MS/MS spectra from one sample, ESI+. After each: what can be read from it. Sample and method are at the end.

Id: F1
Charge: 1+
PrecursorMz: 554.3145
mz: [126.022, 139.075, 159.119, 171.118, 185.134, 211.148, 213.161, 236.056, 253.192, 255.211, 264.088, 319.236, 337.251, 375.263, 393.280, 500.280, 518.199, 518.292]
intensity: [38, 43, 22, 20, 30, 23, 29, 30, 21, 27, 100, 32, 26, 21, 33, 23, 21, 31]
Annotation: Composition C29H48NO7S+; not identified further. Confidence 0.98. tR 269 s.
Assigned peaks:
m/z 126.022 C2H8NO3S+
m/z 139.075 C8H11O2+
m/z 159.119 C9H19S+
m/z 171.118 C13H15+
m/z 211.148 C16H19+
m/z 213.161 C16H21+
m/z 253.192 C19H25+
m/z 375.263 C27H35O+
m/z 500.280 C29H42NO4S+ (loss of 3 H2O)
m/z 518.292 C29H44NO5S+ (loss of 2 H2O)

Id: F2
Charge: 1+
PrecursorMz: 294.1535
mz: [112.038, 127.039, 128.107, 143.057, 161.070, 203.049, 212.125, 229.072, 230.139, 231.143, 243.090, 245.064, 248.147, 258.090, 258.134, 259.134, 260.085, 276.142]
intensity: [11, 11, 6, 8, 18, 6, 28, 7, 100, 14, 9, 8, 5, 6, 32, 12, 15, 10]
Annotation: Likely formula C12H23NO7 ([M+H]+, ion C12H24NO7+). Confidence 0.95. tR 18 s.
Structure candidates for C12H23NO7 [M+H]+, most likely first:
CC(C)CC(NC(C=O)C(O)C(O)C(O)CO)C(=O)O 0.06
CC(C)CC(NCC(=O)C(O)C(O)C(O)CO)C(=O)O 0.05
not listed 0.89
Assigned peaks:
m/z 112.038 C5H6NO2+
m/z 127.039 C6H7O3+
m/z 128.107 C7H14NO+
m/z 230.139 C11H20NO4+ (loss of CH2O2 + H2O)
m/z 248.147 C11H22NO5+ (loss of CH2O2)
m/z 258.134 C12H20NO5+ (loss of 2 H2O)
m/z 276.142 C12H22NO6+ (loss of H2O)

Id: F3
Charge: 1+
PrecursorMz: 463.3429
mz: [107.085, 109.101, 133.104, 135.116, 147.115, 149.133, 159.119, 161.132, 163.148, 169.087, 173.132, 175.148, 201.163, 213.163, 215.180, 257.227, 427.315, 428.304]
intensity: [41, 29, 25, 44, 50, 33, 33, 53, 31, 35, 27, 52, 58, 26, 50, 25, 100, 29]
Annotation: Ion C28H47O5+; neutral C28H46O5, RDBE 6; structure open. tR 357 s.
Assigned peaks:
m/z 107.085 C8H11+
m/z 109.101 C8H13+
m/z 135.116 C10H15+
m/z 147.115 C11H15+
m/z 149.133 C11H17+
m/z 161.132 C12H17+
m/z 163.148 C12H19+
m/z 169.087 C9H13O3+
m/z 173.132 C13H17+
m/z 175.148 C13H19+
m/z 201.163 C15H21+
m/z 213.163 C16H21+
m/z 215.180 C16H23+
m/z 257.227 C19H29+
m/z 427.315 C28H43O3+ (loss of 2 H2O)

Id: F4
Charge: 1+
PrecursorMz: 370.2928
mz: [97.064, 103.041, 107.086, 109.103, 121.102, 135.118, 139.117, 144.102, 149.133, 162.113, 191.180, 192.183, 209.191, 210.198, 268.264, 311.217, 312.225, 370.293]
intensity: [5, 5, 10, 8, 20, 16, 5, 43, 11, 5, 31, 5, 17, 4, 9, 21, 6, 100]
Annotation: Composition C21H40NO4+; not identified further. Confidence 1.00. tR 320 s.
Assigned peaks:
m/z 97.064 C6H9O+
m/z 107.086 C8H11+
m/z 121.102 C9H13+
m/z 135.118 C10H15+
m/z 144.102 C7H14NO2+
m/z 149.133 C11H17+
m/z 162.113 C7H16NO3+
m/z 191.180 C14H23+
m/z 209.191 C14H25O+
m/z 268.264 C17H34NO+
m/z 370.293 C21H40NO4+ (precursor)

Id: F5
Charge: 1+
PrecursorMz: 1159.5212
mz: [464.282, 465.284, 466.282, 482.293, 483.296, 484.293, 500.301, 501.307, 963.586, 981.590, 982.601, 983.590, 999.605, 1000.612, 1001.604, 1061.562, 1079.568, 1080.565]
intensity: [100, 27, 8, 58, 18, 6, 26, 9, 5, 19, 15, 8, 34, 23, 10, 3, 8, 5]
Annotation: Formula only (level 4): ion ; adduct uncertain. tR 247 s.

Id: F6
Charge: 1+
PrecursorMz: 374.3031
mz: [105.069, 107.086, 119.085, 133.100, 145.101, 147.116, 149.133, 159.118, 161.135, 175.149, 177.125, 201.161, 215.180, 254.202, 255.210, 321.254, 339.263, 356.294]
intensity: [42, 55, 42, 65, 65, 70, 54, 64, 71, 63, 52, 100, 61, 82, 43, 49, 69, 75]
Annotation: Tentative composition C24H40NO2+. Confidence 0.70. tR 306 s.
Structure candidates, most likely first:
CC(CCC(N)=O)C1CCC2C3CC=C4CC(O)CCC4(C)C3CCC12C as [M+H]+ 0.18
CC(CCC(N)=O)C1CCC2C3C(O)CC4CC(O)CCC4(C)C3CCC12C as [M+H-H2O]+ 0.05
CC(CCC(N)=O)C1CCC2C3CC(O)C4CC(O)CCC4(C)C3CCC12C as [M+H-H2O]+ (in silico) 0.04
not listed 0.73
Assigned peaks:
m/z 105.069 C8H9+
m/z 107.086 C8H11+
m/z 119.085 C9H11+
m/z 133.100 C10H13+
m/z 145.101 C11H13+
m/z 147.116 C11H15+
m/z 149.133 C11H17+
m/z 159.118 C12H15+
m/z 175.149 C13H19+
m/z 177.125 C12H17O+
m/z 201.161 C15H21+
m/z 215.180 C16H23+
m/z 255.210 C19H27+
m/z 321.254 C24H33+ (loss of 2 H2O + NH3)
m/z 356.294 C24H38NO+ (loss of H2O)

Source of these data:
Source given for the study: animalia
Acquired on: maXis
Preparation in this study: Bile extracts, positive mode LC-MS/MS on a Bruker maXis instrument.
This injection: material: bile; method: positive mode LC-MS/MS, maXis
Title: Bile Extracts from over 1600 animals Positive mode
